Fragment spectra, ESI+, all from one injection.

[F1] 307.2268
# >20%
79.0545 [C6H7+] / 81.0701 [C6H9+] / 91.0544 [C7H7+] / 93.0700 [C7H9+] / 95.0857 [C7H11+] / 107.0857 [C8H11+] / 109.1013 [C8H13+ loss of C11H18O3] / 121.1013 [C9H13+ loss of C10H18O3] / 131.0858 [C10H11+ loss of C9H20O3] / 133.1013 [C10H13+ loss of C9H18O3] / 135.1169 [C10H15+ loss of C9H16O3] / 307.2272 [C19H31O3+ precursor]
# 5-20%
83.0857 [C6H11+] / 95.0492 [C6H7O+] / 97.0651 [C6H9O+] / 105.0700 [C8H9+] / 109.0648 [C7H9O+ loss of C12H22O2] / 111.0807 [C7H11O+ loss of C12H20O2] / 117.0700 [C9H9+ loss of C10H22O3] / 119.0857 [C9H11+ loss of C10H20O3] / 123.1169 [C9H15+ loss of C10H16O3] / 135.0807 [C9H11O+ loss of C10H20O2] / 137.0965 [C9H13O+ loss of C10H18O2] / 145.1013 [C11H13+ loss of C8H18O3] / 147.1168 [C11H15+ loss of C8H16O3] / 149.0599 [C9H9O2+ loss of C10H22O] / 149.0962 [C10H13O+ loss of C9H18O2] / 149.1327 [C11H17+ loss of C8H14O3] / 159.1170 [C12H15+ loss of C7H16O3] / 173.1329 [C13H17+ loss of C6H14O3] / 215.1797 [C16H23+ loss of C3H8O3] / 219.1377 [C14H19O2+ loss of C5H12O] / 289.1798
# <5%
83.0493 [C5H7O+] / 85.0651 [C5H9O+] / 123.0804 [C8H11O+ loss of C11H20O2]
ID: The ion is C19H31O3+. Confidence 1.00. Elutes at 9.4 min.

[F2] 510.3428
# >20%
104.1071 [C5H14NO+] / 510.3431 [C28H48NO7+ precursor]
# 5-20%
79.0545 [C6H7+] / 81.0700 [C6H9+] / 91.0543 [C7H7+] / 93.0700 [C7H9+] / 95.0493 [C6H7O+] / 95.0856 [C7H11+] / 99.0444 [C5H7O2+] / 105.0701 [C8H9+] / 107.0492 [C7H7O+] / 107.0857 [C8H11+] / 109.1013 [C8H13+] / 111.0443 [C6H7O2+] / 113.0599 [C6H9O2+] / 117.0701 [C9H9+] / 119.0857 [C9H11+] / 121.1011 [C9H13+] / 123.0440 [C7H7O2+] / 123.0807 [C8H11O+] / 125.0601 [C7H9O2+] / 131.0853 [C10H11+] / 132.1021 [C6H14NO2+] / 133.1011 [C10H13+] / 137.0594 [C8H9O2+] / 139.0754 [C8H11O2+] / 143.0852 [C11H11+] / 145.1014 [C11H13+] / 147.1168 [C11H15+] / 149.0966 [C10H13O+] / 159.1166 [C12H15+] / 171.1171 [C13H15+] / 175.1117 [C12H15O+] / 240.0999 [C12H16O5+•] / 268.1308 [C14H20O5+•] / 307.2270 [C19H31O3+]
ID: The ion is C28H48NO7+. Confidence 0.94. Elutes at 9.4 min.

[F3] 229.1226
# >20%
81.0337 [C5H5O+ loss of C10H12O] / 95.0492 [C6H7O+ loss of C9H10O] / 107.0493 [C7H7O+ loss of C8H10O] / 109.0650 [C7H9O+ loss of C8H8O] / 119.0857 [C9H11+ loss of C6H6O2] / 145.0650 [C10H9O+ loss of C5H8O] / 147.0806 [C10H11O+ loss of C5H6O] / 159.0807 [C11H11O+ loss of C4H6O] / 161.0962 [C11H13O+ loss of C4H4O] / 173.0600 [C11H9O2+ loss of C4H8] / 201.1275 [C14H17O+ loss of CO] / 211.1115 [C15H15O+ loss of H2O] / 229.1225 [C15H17O2+ precursor]
# 5-20%
79.0545 [C6H7+ loss of C9H10O2] / 81.0701 [C6H9+ loss of C9H8O2] / 91.0543 [C7H7+ loss of C8H10O2] / 105.0700 [C8H9+ loss of C7H8O2] / 117.0699 [C9H9+ loss of C6H8O2] / 121.0285 [C7H5O2+ loss of C8H12] / 129.0699 [C10H9+ loss of C5H8O2] / 131.0493 [C9H7O+ loss of C6H10O] / 131.0857 [C10H11+ loss of C5H6O2] / 133.0650 [C9H9O+ loss of C6H8O] / 133.1013 [C10H13+ loss of C5H4O2] / 135.0806 [C9H11O+ loss of C6H6O] / 141.0699 [C11H9+ loss of C4H8O2] / 143.0858 [C11H11+ loss of C4H6O2] / 145.1013 [C11H13+ loss of C4H4O2] / 155.0858 [C12H11+ loss of C3H6O2] / 157.1013 [C12H13+ loss of C3H4O2] / 169.0648 [C12H9O+ loss of C3H8O] / 173.0961 [C12H13O+ loss of C3H4O] / 183.1170 [C14H15+ loss of CH2O2] / 185.0962 [C13H13O+ loss of C2H4O] / 187.0756 [C12H11O2+ loss of C3H6] / 187.1119 [C13H15O+ loss of C2H2O]
ID: The ion is C15H17O2+. Confidence 1.00. Elutes at 9.4 min.

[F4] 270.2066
# >20%
158.0814 [C7H12NO3+ loss of C8H16] / 270.2066 [C15H28NO3+ precursor]
# 5-20%
98.0602 [C5H8NO+ loss of C10H20O2] / 129.0547 [C6H9O3+ loss of C9H19N] / 142.1593 [C9H20N+ loss of C6H8O3]
# <5%
101.0598 [C5H9O2+ loss of C10H19NO] / 126.0551 [C6H8NO2+ loss of C9H20O] / 144.0655
ID: The ion is C15H28NO3+. Confidence 1.00. Elutes at 9.4 min.

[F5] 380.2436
# >20%
79.0546 [C6H7+] / 81.0701 [C6H9+] / 91.0543 [C7H7+] / 93.0700 [C7H9+] / 95.0492 [C6H7O+] / 105.0700 [C8H9+] / 107.0493 [C7H7O+] / 107.0856 [C8H11+] / 109.0649 [C7H9O+] / 119.0856 [C9H11+] / 129.0701 [C10H9+] / 131.0856 [C10H11+] / 133.0649 [C9H9O+] / 133.1013 [C10H13+] / 137.0599 [C8H9O2+] / 143.0855 [C11H11+] / 145.1013 [C11H13+] / 147.0807 [C10H11O+] / 147.1169 [C11H15+] / 155.0704 [C8H11O3+] / 175.1119 [C12H15O+] / 189.1275 [C13H17O+ loss of C8H17NO4]
# 5-20%
85.0287 [C4H5O2+] / 95.0856 [C7H11+] / 99.0443 [C5H7O2+] / 109.1012 [C8H13+] / 117.0700 [C9H9+] / 119.0491 [C8H7O+] / 121.0651 [C8H9O+] / 157.1013 [C12H13+] / 171.1168 [C13H15+] / 183.1168 [C14H15+ loss of C7H19NO5] / 193.0860 [C11H13O3+ loss of C10H21NO2] / 201.1277 [C14H17O+ loss of C7H17NO4] / 313.1795 [C20H25O3+ loss of CH9NO2] / 345.2066 [C21H29O4+ loss of H2O + NH3]
ID: The ion is C21H34NO5+. Confidence 1.00. Elutes at 9.4 min.

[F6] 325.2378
# >20%
79.0545 [C6H7+] / 81.0702 [C6H9+] / 85.0650 [C5H9O+] / 93.0700 [C7H9+] / 95.0857 [C7H11+] / 107.0856 [C8H11+] / 109.1013 [C8H13+] / 119.0856 [C9H11+] / 121.1013 [C9H13+] / 123.1171 [C9H15+] / 131.0858 [C10H11+ loss of C9H22O4] / 133.1013 [C10H13+ loss of C9H20O4] / 135.1170 [C10H15+ loss of C9H18O4] / 145.1014 [C11H13+ loss of C8H20O4] / 147.1171 [C11H15+ loss of C8H18O4] / 149.1328 [C11H17+ loss of C8H16O4] / 159.1171 [C12H15+ loss of C7H18O4] / 167.1069 [C10H15O2+ loss of C9H18O2] / 173.1326 [C13H17+ loss of C6H16O4] / 205.1953 [C15H25+ loss of C4H8O4] / 215.1798 [C16H23+ loss of C3H10O4] / 233.1903 [C16H25O+ loss of C3H8O3] / 265.1802 [C16H25O3+ loss of C3H8O] / 293.1754
# 5-20%
91.0544 [C7H7+] / 99.0805 [C6H11O+] / 105.0700 [C8H9+] / 117.0702 [C9H9+] / 125.0601 [C7H9O2+] / 137.1325 [C10H17+ loss of C9H16O4] / 149.0966 [C10H13O+ loss of C9H20O3] / 161.1330 [C12H17+ loss of C7H16O4] / 163.1116 [C11H15O+ loss of C8H18O3] / 209.1172 [C12H17O3+ loss of C7H16O] / 237.1108 / 325.2373 [C19H33O4+ precursor]
ID: The ion is C19H33O4+. Confidence 1.00. Elutes at 9.5 min.

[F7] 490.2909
# >20%
104.1071 [C5H14NO+] / 431.2173 [C19H37NaO7P+ loss of C3H9N]
# 5-20%
86.0966 [C5H12N+] / 146.9819 [C2H5NaO4P+] / 285.2426 [C17H33O3+] / 490.2917 [C22H46NNaO7P+ precursor]
ID: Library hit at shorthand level: LPC 14:0 | C22H46NO7P | [M+Na]+. Class: lysophosphatidylcholine. Elutes at 9.5 min.

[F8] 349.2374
# >20%
79.0546 [C6H7+] / 81.0702 [C6H9+] / 91.0543 [C7H7+] / 93.0700 [C7H9+] / 95.0855 [C7H11+] / 105.0701 [C8H9+] / 107.0856 [C8H11+] / 109.1012 [C8H13+] / 117.0700 [C9H9+] / 119.0857 [C9H11+] / 121.1016 [C9H13+] / 131.0856 [C10H11+] / 133.1013 [C10H13+] / 135.0805 [C9H11O+] / 145.1013 [C11H13+] / 147.1173 [C11H15+] / 157.1010 [C12H13+ loss of C9H20O4] / 159.1171 [C12H15+ loss of C9H18O4] / 161.1329 [C12H17+ loss of C9H16O4] / 169.1015 [C13H13+ loss of C8H20O4] / 171.1168 [C13H15+ loss of C8H18O4] / 173.1330 [C13H17+ loss of C8H16O4] / 183.1165 [C14H15+ loss of C7H18O4] / 197.1327 / 201.1277 [C14H17O+ loss of C7H16O3] / 215.1798 [C16H23+ loss of C5H10O4] / 229.1954 [C17H25+ loss of C4H8O4] / 239.1798 [C18H23+ loss of C3H10O4] / 257.1903 [C18H25O+ loss of C3H8O3] / 275.2011 [C18H27O2+ loss of C3H6O2] / 289.1805 [C18H25O3+ loss of C3H8O]
# 5-20%
121.0652 [C8H9O+] / 129.0700 [C10H9+] / 135.1171 [C10H15+] / 187.1124 [C13H15O+ loss of C8H18O3] / 213.1646 [C16H21+ loss of C5H12O4]
ID: The ion is C21H33O4+. Confidence 1.00. Elutes at 9.5 min.

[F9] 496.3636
# >20%
496.3637 [C28H50NO6+ precursor]
# 5-20%
93.0700 [C7H9+] / 100.1122 [C6H14N+] / 236.1497 [C10H22NO5+] / 307.2271 [C19H31O3+ loss of C9H19NO3]
# <5%
79.0545 [C6H7+] / 81.0702 [C6H9+] / 91.0543 [C7H7+] / 95.0856 [C7H11+] / 97.0648 [C6H9O+] / 98.9843 / 105.0699 [C8H9+] / 107.0856 [C8H11+] / 109.0649 [C7H9O+] / 109.1012 [C8H13+] / 119.0858 [C9H11+] / 121.1014 [C9H13+] / 123.1170 [C9H15+] / 131.0856 [C10H11+] / 133.1013 [C10H13+] / 135.1171 [C10H15+] / 144.1021 [C7H14NO2+] / 145.1013 [C11H13+] / 147.1170 [C11H15+] / 149.1324 [C11H17+] / 155.0105 / 159.1170 [C12H15+] / 162.1130 [C7H16NO3+] / 173.0211 / 173.1328 [C13H17+] / 215.1798 [C16H23+] / 233.1902 [C16H25O+] / 237.1531 / 238.1550 / 443.2213 / 478.3468
ID: lyso-DGTS or lyso-DGTA betaine lipid; LDGTS 18:3; C28H49NO6; [M+H]+. Elutes at 9.5 min.

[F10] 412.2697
# >20%
79.0545 [C6H7+] / 81.0702 [C6H9+] / 85.0286 [C4H5O2+] / 91.0543 [C7H7+] / 93.0700 [C7H9+] / 99.0442 [C5H7O2+] / 101.0598 [C5H9O2+] / 105.0700 [C8H9+] / 107.0492 [C7H7O+] / 117.0699 [C9H9+] / 119.0856 [C9H11+] / 129.0550 [C6H9O3+] / 129.0699 [C10H9+] / 131.0704 [C6H11O3+] / 131.0858 [C10H11+] / 133.0649 [C9H9O+] / 133.1012 [C10H13+] / 137.0598 [C8H9O2+] / 143.0856 [C11H11+] / 145.1013 [C11H13+] / 147.1169 [C11H15+] / 155.0706 [C8H11O3+] / 169.1011 [C13H13+] / 171.1170 [C13H15+] / 189.1275 [C13H17O+]
# 5-20%
95.0493 [C6H7O+] / 95.0856 [C7H11+] / 107.0857 [C8H11+] / 121.0650 [C8H9O+] / 121.1012 [C9H13+] / 147.0806 [C10H11O+] / 149.0963 [C10H13O+] / 155.0857 [C12H11+] / 157.1014 [C12H13+] / 185.1327 [C14H17+] / 215.1432 [C15H19O+ loss of C7H19NO5]
ID: The ion is C22H38NO6+. Confidence 1.00. Elutes at 9.6 min.

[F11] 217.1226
# >20%
97.0285 [C5H5O2+ loss of C9H12] / 217.1227 [C14H17O2+ precursor]
# 5-20%
105.0700 [C8H9+ loss of C6H8O2] / 123.0442 [C7H7O2+ loss of C7H10] / 133.1013 [C10H13+ loss of C4H4O2] / 173.0600 [C11H9O2+ loss of C3H8] / 174.0677 [C11H10O2+•] / 187.0755 [C12H11O2+ loss of C2H6]
# <5%
79.0545 [C6H7+ loss of C8H10O2] / 91.0543 [C7H7+ loss of C7H10O2] / 107.0492 / 107.0856 [C8H11+ loss of C6H6O2] / 110.0363 / 111.0442 [C6H7O2+ loss of C8H10] / 117.0699 [C9H9+ loss of C5H8O2] / 119.0856 [C9H11+ loss of C5H6O2] / 129.0700 [C10H9+ loss of C4H8O2] / 131.0493 [C9H7O+ loss of C5H10O] / 131.0856 / 133.0649 / 143.0854 [C11H11+ loss of C3H6O2] / 145.1013 / 147.0442 [C9H7O2+ loss of C5H10] / 147.0807 / 147.1169 [C11H15+ loss of C3H2O2] / 157.1014 / 161.0598 [C10H9O2+ loss of C4H8] / 171.1170 [C13H15+ loss of CH2O2] / 173.0965 / 175.0756 [C11H11O2+ loss of C3H6] / 188.0834 [C12H12O2+•] / 189.0910 [C12H13O2+ loss of C2H4]
ID: The ion is C14H17O2+. Confidence 1.00. Elutes at 9.6 min.

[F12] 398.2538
# >20%
79.0545 [C6H7+] / 81.0701 [C6H9+] / 83.0493 [C5H7O+] / 91.0543 [C7H7+] / 93.0700 [C7H9+] / 95.0492 [C6H7O+] / 95.0856 [C7H11+] / 97.0649 [C6H9O+] / 99.0441 [C5H7O2+] / 101.0598 [C5H9O2+] / 105.0700 [C8H9+] / 107.0492 [C7H7O+] / 107.0856 [C8H11+] / 111.0441 [C6H7O2+] / 113.0598 [C6H9O2+] / 115.0754 [C6H11O2+] / 117.0699 [C9H9+] / 119.0856 [C9H11+] / 125.0598 [C7H9O2+] / 129.0547 [C6H9O3+] / 129.0694 [C10H9+] / 131.0704 [C6H11O3+] / 131.0857 [C10H11+] / 133.1012 [C10H13+] / 135.1169 [C10H15+] / 143.0704 [C7H11O3+] / 143.0856 [C11H11+] / 153.0548 [C8H9O3+] / 159.1170 [C12H15+] / 161.0811 [C7H13O4+] / 161.1326 [C12H17+] / 189.1275 [C13H17O+]
# 5-20%
85.0649 [C5H9O+] / 173.1326 [C13H17+] / 187.1118 [C13H15O+] / 201.1275 [C14H17O+ loss of C7H19NO5]
ID: Ion C21H36NO6+, likely [M+NH4]+ of C21H32O6; structure open. Confidence 0.86. Elutes at 9.6 min.

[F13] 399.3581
# >20%
130.0862 [C6H12NO2+] / 228.1958 [C13H26NO2+ loss of C10H21NO] / 399.3582 [C23H47N2O3+ precursor]
# 5-20%
116.0706 [C5H10NO2+]
# <5%
325.3213
ID: Ion C23H47N2O3+, likely [M+H]+ of C23H46N2O3; structure open. Likely class: Carboxylic acids and derivatives. Confidence 0.96. Elutes at 9.6 min.

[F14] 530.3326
# >20%
79.0545 [C6H7+] / 81.0701 [C6H9+] / 91.0543 [C7H7+] / 93.0700 [C7H9+] / 95.0856 [C7H11+] / 105.0699 [C8H9+] / 107.0856 [C8H11+] / 109.1013 [C8H13+] / 117.0699 [C9H9+] / 119.0856 [C9H11+] / 121.1012 [C9H13+] / 131.0856 [C10H11+] / 133.1012 [C10H13+] / 135.1169 [C10H15+] / 145.1013 [C11H13+] / 147.1169 [C11H15+] / 149.1326 [C11H17+] / 157.1013 [C12H13+] / 159.1170 [C12H15+] / 161.1326 [C12H17+] / 163.1482 [C12H19+] / 171.1169 [C13H15+] / 173.1326 [C13H17+] / 175.1482 [C13H19+] / 184.0734 [C9H12O4+•] / 185.1325 [C14H17+] / 199.1482 [C15H19+] / 241.1953 [C18H25+] / 259.2059 [C18H27O+] / 351.2532 [C21H35O4+ loss of C6H13NO5]
# 5-20%
104.1070 / 143.0856 [C11H11+] / 149.0962 [C10H13O+] / 163.1119 [C11H15O+] / 231.2107 [C17H27+] / 277.2165 [C18H29O2+]
ID: Ion C27H48NO9+, likely [M+NH4]+ of C27H44O9; structure open. Confidence 0.97. Elutes at 9.6 min.

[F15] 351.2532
# >20%
81.0701 [C6H9+] / 91.0544 [C7H7+] / 93.0700 [C7H9+] / 95.0857 [C7H11+] / 105.0700 [C8H9+] / 107.0856 [C8H11+] / 109.1013 [C8H13+] / 119.0857 [C9H11+] / 121.1013 [C9H13+] / 131.0858 [C10H11+] / 133.1013 [C10H13+] / 135.1170 [C10H15+] / 147.1170 [C11H15+] / 149.1327 [C11H17+] / 159.1171 [C12H15+ loss of C9H20O4] / 161.1327 [C12H17+ loss of C9H18O4] / 171.1171 [C13H15+ loss of C8H20O4] / 173.1328 [C13H17+ loss of C8H18O4] / 175.1484 [C13H19+ loss of C8H16O4] / 185.1327 [C14H17+ loss of C7H18O4] / 241.1954 [C18H25+ loss of C3H10O4] / 259.2061 [C18H27O+ loss of C3H8O3] / 351.2545 [C21H35O4+ precursor]
# 5-20%
79.0545 [C6H7+] / 117.0701 [C9H9+] / 143.0859 [C11H11+] / 145.1015 [C11H13+] / 149.0967 [C10H13O+] / 157.1014 [C12H13+ loss of C9H22O4] / 163.1121 [C11H15O+ loss of C10H20O3] / 163.1484 [C12H19+ loss of C9H16O4] / 199.1482 / 217.1954 [C16H25+ loss of C5H10O4] / 231.2108 [C17H27+ loss of C4H8O4] / 277.2165 [C18H29O2+ loss of C3H6O2] / 333.2442
ID: The ion is C21H35O4+. Confidence 1.00. Elutes at 9.6 min.

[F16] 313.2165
# >20%
79.0546 [C6H7+] / 81.0701 [C6H9+] / 91.0543 [C7H7+] / 93.0700 [C7H9+] / 95.0856 [C7H11+] / 105.0700 [C8H9+] / 117.0699 [C9H9+ loss of C12H20O2] / 119.0857 [C9H11+ loss of C12H18O2] / 129.0700 [C10H9+ loss of C11H20O2] / 131.0857 [C10H11+ loss of C11H18O2] / 142.1593 / 143.0858 [C11H11+ loss of C10H18O2] / 145.1011 [C11H13+ loss of C10H16O2] / 155.0856 [C12H11+ loss of C9H18O2] / 157.1015 [C12H13+ loss of C9H16O2] / 169.1014 [C13H13+ loss of C8H16O2] / 171.1170 [C13H15+ loss of C8H14O2] / 172.1699 / 183.1170 [C14H15+ loss of C7H14O2] / 185.1328 [C14H17+ loss of C7H12O2] / 197.1324 [C15H17+ loss of C6H12O2] / 199.1117 [C14H15O+ loss of C7H14O] / 239.1795 [C18H23+ loss of C3H6O2] / 245.1172 / 263.1799 [C20H23+ loss of CH6O2] / 281.1906 [C20H25O+ loss of CH4O] / 313.2167 [C21H29O2+ precursor]
# 5-20%
107.0857 [C8H11+] / 109.1013 [C8H13+] / 141.0700 [C11H9+ loss of C10H20O2] / 159.1169 [C12H15+ loss of C9H14O2] / 181.1017 [C14H13+ loss of C7H16O2] / 195.1174 [C15H15+ loss of C6H14O2] / 207.1172 / 211.1122 [C15H15O+ loss of C6H14O] / 221.1326
ID: The ion is C21H29O2+. Confidence 1.00. Elutes at 9.7 min.

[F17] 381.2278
# >20%
79.0545 [C6H7+] / 81.0701 [C6H9+] / 83.0494 [C5H7O+] / 91.0544 [C7H7+] / 93.0699 [C7H9+] / 95.0493 [C6H7O+] / 95.0856 [C7H11+] / 97.0650 [C6H9O+] / 99.0443 / 105.0700 [C8H9+] / 107.0857 [C8H11+] / 109.0650 [C7H9O+] / 109.1013 [C8H13+] / 111.0441 [C6H7O2+] / 113.0595 / 117.0700 [C9H9+] / 119.0856 [C9H11+] / 121.0648 [C8H9O+] / 121.1011 [C9H13+] / 131.0857 [C10H11+] / 133.1014 [C10H13+] / 135.0808 [C9H11O+] / 135.1166 [C10H15+] / 137.0601 [C8H9O2+] / 143.0858 [C11H11+] / 145.1014 [C11H13+] / 147.1172 [C11H15+] / 149.0965 [C10H13O+] / 149.1329 / 157.1013 [C12H13+] / 159.1168 [C12H15+] / 171.1174 [C13H15+] / 173.1333 [C13H17+] / 189.1279 [C13H17O+ loss of C8H16O5] / 201.1273 [C14H17O+ loss of C7H16O5] / 366.1975
ID: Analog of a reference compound (CC1C2=CC(=O)OC2(O)CC2C1C(O)CC1C(C)(CO)CCCC21C); mass difference +30.0106, +CH2O. So [M+H]+ of C21H32O6. The scaffold is a hypothesis. Elutes at 9.7 min.

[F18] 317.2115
# >20%
79.0545 [C6H7+] / 81.0701 [C6H9+] / 91.0544 [C7H7+] / 93.0701 [C7H9+] / 95.0857 [C7H11+] / 97.0650 [C6H9O+] / 101.0599 [C5H9O2+] / 105.0700 [C8H9+] / 107.0857 [C8H11+] / 109.1014 [C8H13+] / 117.0700 [C9H9+] / 119.0857 [C9H11+ loss of C11H18O3] / 121.1013 [C9H13+ loss of C11H16O3] / 129.0549 [C6H9O3+ loss of C14H20] / 129.0699 [C10H9+ loss of C10H20O3] / 131.0856 [C10H11+ loss of C10H18O3] / 133.1013 [C10H13+ loss of C10H16O3] / 143.0858 [C11H11+ loss of C9H18O3] / 145.1014 [C11H13+ loss of C9H16O3] / 147.1169 [C11H15+ loss of C9H14O3] / 149.0964 [C10H13O+ loss of C10H16O2] / 157.1015 [C12H13+ loss of C8H16O3] / 159.1170 [C12H15+ loss of C8H14O3] / 161.0961 [C11H13O+ loss of C9H16O2] / 169.1013 [C13H13+ loss of C7H16O3] / 171.1169 [C13H15+ loss of C7H14O3] / 173.1327 [C13H17+ loss of C7H12O3] / 183.1172 [C14H15+ loss of C6H14O3] / 185.1326 [C14H17+ loss of C6H12O3] / 187.1121 [C13H15O+ loss of C7H14O2] / 197.1327 [C15H17+ loss of C5H12O3] / 201.1274 [C14H17O+ loss of C6H12O2] / 211.1122 / 229.1228 [C15H17O2+ loss of C5H12O] / 299.2009 [C20H27O2+ loss of H2O] / 317.2113 [C20H29O3+ precursor]
ID: The ion is C20H29O3+. Confidence 1.00. Elutes at 9.7 min.

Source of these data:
Source given for the study: Ocean Environmental Samples
MS platform: Q Exactive
Method: Q Exactive
Dataset: 220420 EcoHABMBARI0421 EnvMetabOrbi
Repository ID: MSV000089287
